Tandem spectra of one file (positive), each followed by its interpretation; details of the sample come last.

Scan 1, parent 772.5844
vs [70-100%]: m/z 184.0726 [C5H15NO4P+]
m [10-30%]: m/z 184.0487,185.0751
w [0-10%]: m/z 297.2049 [C17H29O4+],341.3014,371.1742 [C22H28O3P+],481.2880 [C23H46O8P+],580.4462 [C34H63NO4P+],600.3351
Level 4: C43H83NO8P+. RT = 9.6 min

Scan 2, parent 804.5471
vs [70-100%]: m/z 184.0711 [C9H12O4+•]
m [10-30%]: m/z 146.9802,804.5529 [C46H79NO8P+ (precursor)]
w [0-10%]: m/z 621.4888,622.4906 [C37H69NO4P+],623.4856,745.4910,746.4645
Ion formula C46H79NO8P+; adduct and structure open. Likely class: Glycerophospholipids. (p = 0.94). RT = 8.1 min

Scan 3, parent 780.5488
vs [70-100%]: m/z 146.9823,184.0722
s [30-70%]: m/z 597.4843,780.5487 [C42H80NNaO8P+ (precursor)]
m [10-30%]: m/z 575.5042 [C40H65NO+•],598.4927,721.4795,722.4780
w [0-10%]: m/z 86.0979,125.0016,126.0222,185.0740,576.5039
Ion formula C42H80NNaO8P+; adduct and structure open. Likely class: Glycerophospholipids. (p = 0.98). RT = 13.2 min

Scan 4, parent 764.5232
vs [70-100%]: m/z 184.0712 [C9H12O4+•]
m [10-30%]: m/z 185.0753,186.0778
Ion formula C43H75NO8P+; adduct and structure open. Likely class: Glycerophospholipids. (p = 0.99). RT = 9.5 min

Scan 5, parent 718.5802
vs [70-100%]: m/z 300.2884 [C18H38NO2+],538.5163 [C34H68NO3+]
s [30-70%]: m/z 264.2698,282.2779 [C18H36NO+],318.2987 [C18H40NO3+],539.5116,556.5284 [C34H70NO4+]
m [10-30%]: m/z 184.0695,252.2665 [C17H34N+],256.2608,283.2808,301.2917,319.3060,520.5220,521.5104,557.5282 [C38H69O2+]
w [0-10%]: m/z 83.0824,109.1009 [C8H13+],257.2626,283.2541,502.4792 [C30H64NO4+],558.5506
C40H80NO9+; most likely C40H79NO9 as [M+H]+. No structure assigned. Likely class: Fatty Acyls. (p = 0.95). RT = 10.1 min

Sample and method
Source: Mus musculus
Acquired on: maXis
Preparation in this study: Frozen tissue extracted with methanol-water (7:3), sulfadimethoxine internal standard; reverse phase C18 LC, ESI positive, maXis Impact HD QTOF.
Method: C18 reverse phase, ESI positive, maXis Impact HD
Health: healthy
Material: duodenum
Background: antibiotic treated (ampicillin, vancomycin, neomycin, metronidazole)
Extract: methanol-water (7:3)
Treatment: gavage of Glycocholic acid
Study: Antibiotic Mice All Tissue
Keywords: Antibiotics, Bile Acids, Mice tissue
